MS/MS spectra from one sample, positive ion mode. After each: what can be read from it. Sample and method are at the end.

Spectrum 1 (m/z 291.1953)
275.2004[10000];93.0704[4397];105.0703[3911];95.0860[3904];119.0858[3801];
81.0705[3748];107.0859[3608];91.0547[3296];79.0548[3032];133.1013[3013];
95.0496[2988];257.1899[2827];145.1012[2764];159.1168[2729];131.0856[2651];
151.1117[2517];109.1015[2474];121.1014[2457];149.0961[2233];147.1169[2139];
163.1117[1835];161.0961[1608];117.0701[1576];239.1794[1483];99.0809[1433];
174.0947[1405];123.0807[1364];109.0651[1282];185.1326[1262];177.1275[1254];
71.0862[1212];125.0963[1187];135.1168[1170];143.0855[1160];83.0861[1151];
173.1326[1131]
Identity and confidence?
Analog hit: FA 18:2;O3 | [M+H-2H2O]+ | delta -2.0157 | -H2. Ion formula C18H27O3+. The scaffold is a hypothesis. RT 581 s.
Peak formulas, by exact mass: 79.0548 C6H7+ | 81.0705 C6H9+ | 83.0861 C6H11+ | 91.0547 C7H7+ | 93.0704 C7H9+ | 95.0496 C6H7O+ | 95.0860 C7H11+ | 105.0703 C8H9+ | 107.0859 C8H11+ | 109.0651 C7H9O+ | 109.1015 C8H13+ | 117.0701 C9H9+ | 119.0858 C9H11+ | 121.1014 C9H13+ | 123.0807 C8H11O+ | 125.0963 C8H13O+ | 131.0856 C10H11+ | 133.1013 C10H13+ | 135.1168 C10H15+ | 143.0855 C11H11+ | 145.1012 C11H13+ | 147.1169 C11H15+ | 149.0961 C10H13O+ | 151.1117 C10H15O+ | 159.1168 C12H15+ | 161.0961 C11H13O+ | 163.1117 C11H15O+ | 173.1326 C13H17+

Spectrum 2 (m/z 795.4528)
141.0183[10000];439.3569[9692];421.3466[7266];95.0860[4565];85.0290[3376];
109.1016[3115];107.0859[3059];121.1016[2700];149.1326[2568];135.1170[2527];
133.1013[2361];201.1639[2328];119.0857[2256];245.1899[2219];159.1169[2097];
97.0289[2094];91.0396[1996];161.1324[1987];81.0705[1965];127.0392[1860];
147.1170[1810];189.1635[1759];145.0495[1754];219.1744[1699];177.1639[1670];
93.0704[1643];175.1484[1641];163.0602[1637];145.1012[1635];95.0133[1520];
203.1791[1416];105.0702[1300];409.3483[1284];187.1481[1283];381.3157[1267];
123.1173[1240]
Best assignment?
Formula C42H66O14, ion [M+H]+. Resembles Olean-12-en-28-oic acid, 3-[(3-O-beta-D-glucopyranosyl-beta-D-glucopyranuronosyl)oxy]-, (3beta)- (C12CCC3(C)C(CC=C4C5CC(C)(C)CCC5(C(=O)O)CCC43C)C1(C)CCC(OC1OC(C(=O)O)C(O)C(OC3OC(CO)C(O)C(O)C3O)C1O)C2(C)C) but not peak for peak; possibly an isomer. RT 588 s.
Peak formulas, by exact mass: 81.0705 C6H9+ | 85.0290 C4H5O2+ | 91.0396 C3H7O3+ | 93.0704 C7H9+ | 95.0133 C5H3O2+ | 95.0860 C7H11+ | 97.0289 C5H5O2+ | 105.0702 C8H9+ | 107.0859 C8H11+ | 109.1016 C8H13+ | 119.0857 C9H11+ | 121.1016 C9H13+ | 123.1173 C9H15+ | 127.0392 C6H7O3+ | 133.1013 C10H13+ | 135.1170 C10H15+ | 141.0183 C6H5O4+ | 145.0495 C6H9O4+ | 145.1012 C11H13+ | 147.1170 C11H15+ | 149.1326 C11H17+ | 161.1324 C12H17+ | 163.0602 C6H11O5+ | 175.1484 C13H19+ | 177.1639 C13H21+ | 189.1635 C14H21+ | 201.1639 C15H21+ | 203.1791 C15H23+ | 439.3569 C30H47O2+

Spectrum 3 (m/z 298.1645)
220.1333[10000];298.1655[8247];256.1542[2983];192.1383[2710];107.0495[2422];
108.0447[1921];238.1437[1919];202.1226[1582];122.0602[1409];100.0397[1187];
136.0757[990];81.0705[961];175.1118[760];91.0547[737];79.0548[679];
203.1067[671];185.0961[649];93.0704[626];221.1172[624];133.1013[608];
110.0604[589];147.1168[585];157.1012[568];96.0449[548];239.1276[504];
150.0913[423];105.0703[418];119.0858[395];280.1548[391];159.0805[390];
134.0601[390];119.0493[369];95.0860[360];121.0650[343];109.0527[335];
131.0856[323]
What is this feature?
Best ion formula, uncertain: C15H24NO5+. RT 590 s.
Peak formulas, by exact mass: 79.0548 C6H7+ | 81.0705 C6H9+ | 91.0547 C7H7+ | 93.0704 C7H9+ | 96.0449 C5H6NO+ | 100.0397 C4H6NO2+ | 105.0703 C8H9+ | 107.0495 C7H7O+ | 108.0447 C6H6NO+ | 110.0604 C6H8NO+ | 122.0602 C7H8NO+ | 133.1013 C10H13+ | 136.0757 C8H10NO+ | 147.1168 C11H15+ | 150.0913 C9H12NO+ | 157.1012 C12H13+ | 175.1118 C12H15O+ | 185.0961 C13H13O+ | 192.1383 C12H18NO+ | 202.1226 C13H16NO+ (loss of C2H8O4) | 203.1067 C13H15O2+ (loss of C2H9NO3) | 220.1333 C13H18NO2+ (loss of C2H6O3) | 221.1172 C13H17O3+ (loss of C2H7NO2) | 238.1437 C13H20NO3+ (loss of C2H4O2) | 239.1276 C13H19O4+ (loss of C2H5NO) | 256.1542 C13H22NO4+ (loss of C2H2O) | 298.1655 precursor

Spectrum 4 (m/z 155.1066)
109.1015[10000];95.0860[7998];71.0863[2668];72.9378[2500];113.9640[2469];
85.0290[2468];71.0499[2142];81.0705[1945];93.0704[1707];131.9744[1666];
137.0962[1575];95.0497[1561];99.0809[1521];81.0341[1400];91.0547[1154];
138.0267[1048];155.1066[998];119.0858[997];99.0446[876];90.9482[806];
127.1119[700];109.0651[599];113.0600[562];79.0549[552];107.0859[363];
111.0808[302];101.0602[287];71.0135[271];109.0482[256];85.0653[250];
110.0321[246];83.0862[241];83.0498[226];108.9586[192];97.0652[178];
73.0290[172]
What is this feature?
Ion formula C9H15O2+; adduct and structure open. RT 592 s.
Peak formulas, by exact mass: 71.0499 C4H7O+ (loss of C5H8O) | 71.0863 C5H11+ (loss of C4H4O2) | 79.0549 C6H7+ (loss of C3H8O2) | 81.0341 C5H5O+ (loss of C4H10O) | 81.0705 C6H9+ (loss of C3H6O2) | 85.0290 C4H5O2+ (loss of C5H10) | 91.0547 C7H7+ (loss of C2H8O2) | 93.0704 C7H9+ (loss of C2H6O2) | 95.0497 C6H7O+ (loss of C3H8O) | 95.0860 C7H11+ (loss of C2H4O2) | 99.0446 C5H7O2+ (loss of C4H8) | 99.0809 C6H11O+ (loss of C3H4O) | 109.0651 C7H9O+ (loss of C2H6O) | 109.1015 C8H13+ (loss of CH2O2) | 113.0600 C6H9O2+ (loss of C3H6) | 119.0858 C9H11+ (loss of 2 H2O) | 127.1119 C8H15O+ (loss of CO) | 137.0962 C9H13O+ (loss of H2O) | 155.1066 precursor

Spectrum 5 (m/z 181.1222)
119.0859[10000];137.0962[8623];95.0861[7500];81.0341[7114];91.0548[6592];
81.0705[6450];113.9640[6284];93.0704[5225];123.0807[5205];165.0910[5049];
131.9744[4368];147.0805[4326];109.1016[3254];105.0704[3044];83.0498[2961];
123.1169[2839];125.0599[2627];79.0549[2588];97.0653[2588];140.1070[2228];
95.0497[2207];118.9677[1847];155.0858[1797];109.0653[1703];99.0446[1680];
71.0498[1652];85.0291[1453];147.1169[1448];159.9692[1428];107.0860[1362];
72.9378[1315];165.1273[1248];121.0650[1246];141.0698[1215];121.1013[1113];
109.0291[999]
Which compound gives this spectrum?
Ion formula C11H17O2+; adduct and structure open. RT 596 s.
Peak formulas, by exact mass: 71.0498 C4H7O+ | 79.0549 C6H7+ | 81.0341 C5H5O+ | 81.0705 C6H9+ | 83.0498 C5H7O+ (loss of C6H10O) | 85.0291 C4H5O2+ (loss of C7H12) | 91.0548 C7H7+ (loss of C4H10O2) | 93.0704 C7H9+ (loss of C4H8O2) | 95.0497 C6H7O+ (loss of C5H10O) | 95.0861 C7H11+ (loss of C4H6O2) | 97.0653 C6H9O+ (loss of C5H8O) | 99.0446 C5H7O2+ (loss of C6H10) | 105.0704 C8H9+ (loss of C3H8O2) | 107.0860 C8H11+ (loss of C3H6O2) | 109.0291 C6H5O2+ (loss of C5H12) | 109.0653 C7H9O+ (loss of C4H8O) | 109.1016 C8H13+ (loss of C3H4O2) | 119.0859 C9H11+ (loss of C2H6O2) | 121.0650 C8H9O+ (loss of C3H8O) | 121.1013 C9H13+ (loss of C2H4O2) | 123.0807 C8H11O+ (loss of C3H6O) | 123.1169 C9H15+ (loss of C2H2O2) | 125.0599 C7H9O2+ (loss of C4H8) | 137.0962 C9H13O+ (loss of C2H4O) | 147.0805 C10H11O+ (loss of CH6O) | 165.0910 C10H13O2+ (loss of CH4)

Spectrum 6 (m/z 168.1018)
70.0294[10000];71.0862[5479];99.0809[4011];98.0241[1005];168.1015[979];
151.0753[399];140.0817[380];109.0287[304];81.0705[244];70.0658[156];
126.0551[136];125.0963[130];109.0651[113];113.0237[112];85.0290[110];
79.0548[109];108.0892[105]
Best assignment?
C9H14NO2+; most likely C9H13NO2 as [M+H]+. No structure assigned. RT 597 s.
Peak formulas, by exact mass: 70.0294 C3H4NO+ (loss of C6H10O) | 71.0862 C5H11+ (loss of C4H3NO2) | 98.0241 C4H4NO2+ (loss of C5H10) | 99.0809 C6H11O+ (loss of C3H3NO) | 168.1015 precursor

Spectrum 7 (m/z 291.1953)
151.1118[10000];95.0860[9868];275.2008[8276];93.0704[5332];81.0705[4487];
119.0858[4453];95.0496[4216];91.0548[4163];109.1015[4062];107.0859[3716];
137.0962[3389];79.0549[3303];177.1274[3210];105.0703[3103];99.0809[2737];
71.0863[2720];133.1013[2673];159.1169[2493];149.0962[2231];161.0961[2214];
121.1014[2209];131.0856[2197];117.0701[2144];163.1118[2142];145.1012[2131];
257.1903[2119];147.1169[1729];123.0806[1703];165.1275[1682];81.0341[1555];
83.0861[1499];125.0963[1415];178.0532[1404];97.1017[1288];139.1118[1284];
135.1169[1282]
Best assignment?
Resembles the [M+H-2H2O]+ spectrum of FA 18:2;O3 (m/z 293.2111); the precursor differs by -H2. Ion formula C18H27O3+. The scaffold is a hypothesis. RT 597 s.
Peak formulas, by exact mass: 79.0549 C6H7+ | 81.0705 C6H9+ | 83.0861 C6H11+ | 91.0548 C7H7+ | 93.0704 C7H9+ | 95.0496 C6H7O+ | 95.0860 C7H11+ | 97.1017 C7H13+ | 105.0703 C8H9+ | 107.0859 C8H11+ | 109.1015 C8H13+ | 117.0701 C9H9+ | 119.0858 C9H11+ | 121.1014 C9H13+ | 123.0806 C8H11O+ | 125.0963 C8H13O+ | 131.0856 C10H11+ | 133.1013 C10H13+ | 135.1169 C10H15+ | 137.0962 C9H13O+ | 145.1012 C11H13+ | 147.1169 C11H15+ | 149.0962 C10H13O+ | 151.1118 C10H15O+ | 159.1169 C12H15+ | 161.0961 C11H13O+ | 163.1118 C11H15O+

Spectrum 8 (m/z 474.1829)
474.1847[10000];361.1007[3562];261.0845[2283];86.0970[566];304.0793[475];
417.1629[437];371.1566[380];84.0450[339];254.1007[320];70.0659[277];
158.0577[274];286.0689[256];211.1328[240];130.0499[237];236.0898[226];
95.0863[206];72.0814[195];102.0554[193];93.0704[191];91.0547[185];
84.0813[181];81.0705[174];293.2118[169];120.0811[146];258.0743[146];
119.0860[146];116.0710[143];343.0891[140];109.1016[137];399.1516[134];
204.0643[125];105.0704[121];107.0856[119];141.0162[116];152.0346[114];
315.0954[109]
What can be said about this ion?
C21H29N3NaO8+; most likely C21H29N3O8 as [M+Na]+. No structure assigned. RT 604 s.
Peak formulas, by exact mass: 70.0659 C4H8N+ | 72.0814 C4H10N+ | 81.0705 C6H9+ | 84.0450 C4H6NO+ | 84.0813 C5H10N+ | 86.0970 C5H12N+ | 91.0547 C7H7+ | 93.0704 C7H9+ | 95.0863 C7H11+ | 102.0554 C4H8NO2+ | 116.0710 C5H10NO2+ | 119.0860 C9H11+ | 120.0811 C8H10N+ | 130.0499 C5H8NO3+ | 158.0577 C8H9NNaO+ | 211.1328 C12H19O3+ | 236.0898 C10H15NNaO4+ | 254.1007 C10H17NNaO5+ | 258.0743 C12H13NNaO4+ | 261.0845 C11H14N2NaO4+ | 286.0689 C13H13NNaO5+ | 293.2118 C18H29O3+ | 304.0793 C13H15NNaO6+ | 361.1007 C15H18N2NaO7+ | 417.1629 C19H26N2NaO7+ (loss of C2H3NO) | 474.1847 precursor

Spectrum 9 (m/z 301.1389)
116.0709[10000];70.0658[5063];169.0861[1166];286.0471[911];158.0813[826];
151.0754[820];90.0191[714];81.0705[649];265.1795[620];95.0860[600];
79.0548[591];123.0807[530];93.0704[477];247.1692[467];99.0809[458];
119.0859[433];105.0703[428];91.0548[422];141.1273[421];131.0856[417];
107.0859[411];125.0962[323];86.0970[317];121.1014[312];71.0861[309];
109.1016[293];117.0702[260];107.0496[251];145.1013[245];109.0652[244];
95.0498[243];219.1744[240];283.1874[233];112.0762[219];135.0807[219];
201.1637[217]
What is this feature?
C13H21N2O6+; most likely C13H20N2O6 as [M+H]+. No structure assigned. Class: Carboxylic acids and derivatives. RT 604 s.
Structure candidates for C13H20N2O6 [M+H]+, most likely first: CCC(C)C(NC(=O)C(=O)O)C(=O)N1CCCC1C(=O)O (in silico), p=0.07 | CC(C)CC(NC(=O)C(=O)O)C(=O)N1CCCC1C(=O)O (in silico), p=0.04 | not listed, p=0.89
Peak formulas, by exact mass: 70.0658 C4H8N+ | 79.0548 C6H7+ | 81.0705 C6H9+ | 90.0191 C2H4NO3+ | 91.0548 C7H7+ | 93.0704 C7H9+ | 95.0860 C7H11+ | 99.0809 C6H11O+ | 105.0703 C8H9+ | 107.0859 C8H11+ | 116.0709 C5H10NO2+ | 119.0859 C9H11+ | 123.0807 C8H11O+ | 131.0856 C10H11+ | 141.1273 C9H17O+ | 151.0754 C9H11O2+ | 158.0813 C7H12NO3+ | 169.0861 C9H13O3+

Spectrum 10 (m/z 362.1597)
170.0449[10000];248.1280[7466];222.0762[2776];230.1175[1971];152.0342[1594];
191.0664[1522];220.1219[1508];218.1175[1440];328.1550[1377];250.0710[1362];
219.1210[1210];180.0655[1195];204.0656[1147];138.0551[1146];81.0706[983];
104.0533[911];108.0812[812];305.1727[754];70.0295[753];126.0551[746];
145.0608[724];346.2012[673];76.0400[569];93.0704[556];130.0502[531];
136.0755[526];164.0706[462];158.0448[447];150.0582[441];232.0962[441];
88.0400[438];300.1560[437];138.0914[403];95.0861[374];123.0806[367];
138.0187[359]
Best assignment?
Ion formula C19H24NO6+; adduct and structure open. RT 612 s.
Peak formulas, by exact mass: 70.0295 C3H4NO+ | 76.0400 C2H6NO2+ | 81.0706 C6H9+ | 88.0400 C3H6NO2+ | 93.0704 C7H9+ | 108.0812 C7H10N+ | 126.0551 C6H8NO2+ | 130.0502 C5H8NO3+ | 136.0755 C8H10NO+ | 138.0551 C7H8NO2+ | 138.0914 C8H12NO+ | 152.0342 C7H6NO3+ | 158.0448 C6H8NO4+ | 164.0706 C9H10NO2+ | 170.0449 C7H8NO4+ | 180.0655 C9H10NO3+ | 204.0656 C11H10NO3+ | 218.1175 C13H16NO2+ | 222.0762 C11H12NO4+ | 230.1175 C14H16NO2+ | 248.1280 C14H18NO3+ | 250.0710 C12H12NO5+

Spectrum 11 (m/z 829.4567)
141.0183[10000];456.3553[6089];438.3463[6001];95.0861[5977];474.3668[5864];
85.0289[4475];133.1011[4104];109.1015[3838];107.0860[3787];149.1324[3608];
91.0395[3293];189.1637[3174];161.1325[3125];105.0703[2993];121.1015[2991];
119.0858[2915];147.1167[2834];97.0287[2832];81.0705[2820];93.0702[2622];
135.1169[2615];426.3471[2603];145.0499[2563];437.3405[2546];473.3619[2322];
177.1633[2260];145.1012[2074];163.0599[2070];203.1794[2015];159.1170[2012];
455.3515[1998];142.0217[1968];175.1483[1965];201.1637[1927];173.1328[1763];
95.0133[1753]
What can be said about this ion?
C42H69O16+; most likely C42H68O16 as [M+H]+. No structure assigned. RT 616 s.
Peak formulas, by exact mass: 81.0705 C6H9+ | 85.0289 C4H5O2+ | 91.0395 C3H7O3+ | 93.0702 C7H9+ | 95.0133 C5H3O2+ | 95.0861 C7H11+ | 97.0287 C5H5O2+ | 105.0703 C8H9+ | 107.0860 C8H11+ | 109.1015 C8H13+ | 119.0858 C9H11+ | 121.1015 C9H13+ | 133.1011 C10H13+ | 135.1169 C10H15+ | 141.0183 C6H5O4+ | 145.0499 C6H9O4+ | 145.1012 C11H13+ | 147.1167 C11H15+ | 149.1324 C11H17+ | 159.1170 C12H15+ | 161.1325 C12H17+ | 163.0599 C6H11O5+ | 173.1328 C13H17+ | 175.1483 C13H19+ | 177.1633 C13H21+ | 189.1637 C14H21+ | 201.1637 C15H21+ | 203.1794 C15H23+ | 455.3515 C30H47O3+ | 473.3619 C30H49O4+

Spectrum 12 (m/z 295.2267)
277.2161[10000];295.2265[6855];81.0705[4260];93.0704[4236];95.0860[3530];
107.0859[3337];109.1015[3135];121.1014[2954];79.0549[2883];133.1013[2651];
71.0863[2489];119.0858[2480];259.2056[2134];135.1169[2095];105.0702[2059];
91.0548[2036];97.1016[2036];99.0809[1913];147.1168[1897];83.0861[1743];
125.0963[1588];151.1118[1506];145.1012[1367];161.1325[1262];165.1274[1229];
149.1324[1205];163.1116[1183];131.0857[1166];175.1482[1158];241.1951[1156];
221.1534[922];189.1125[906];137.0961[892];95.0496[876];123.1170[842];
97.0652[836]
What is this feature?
Ion formula C18H31O3+; adduct and structure open. RT 623 s.
Peak formulas, by exact mass: 71.0863 C5H11+ | 79.0549 C6H7+ | 81.0705 C6H9+ | 83.0861 C6H11+ | 91.0548 C7H7+ | 93.0704 C7H9+ | 95.0496 C6H7O+ | 95.0860 C7H11+ | 97.0652 C6H9O+ | 97.1016 C7H13+ | 99.0809 C6H11O+ | 105.0702 C8H9+ | 107.0859 C8H11+ | 109.1015 C8H13+ | 119.0858 C9H11+ | 121.1014 C9H13+ | 123.1170 C9H15+ | 125.0963 C8H13O+ | 131.0857 C10H11+ | 133.1013 C10H13+ | 135.1169 C10H15+ | 137.0961 C9H13O+ | 145.1012 C11H13+ | 147.1168 C11H15+ | 149.1324 C11H17+ | 151.1118 C10H15O+ | 161.1325 C12H17+ | 163.1116 C11H15O+ | 165.1274 C11H17O+ | 175.1482 C13H19+ | 221.1534 C14H21O2+ (loss of C4H10O) | 241.1951 C18H25+ (loss of 3 H2O) | 259.2056 C18H27O+ (loss of 2 H2O) | 277.2161 C18H29O2+ (loss of H2O) | 295.2265 precursor

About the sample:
Organism or sample type: Streptomyces pratensis
Acquired on: Q Exactive
Medium: SY
Genotype: wild type
Extract: PBS
Title: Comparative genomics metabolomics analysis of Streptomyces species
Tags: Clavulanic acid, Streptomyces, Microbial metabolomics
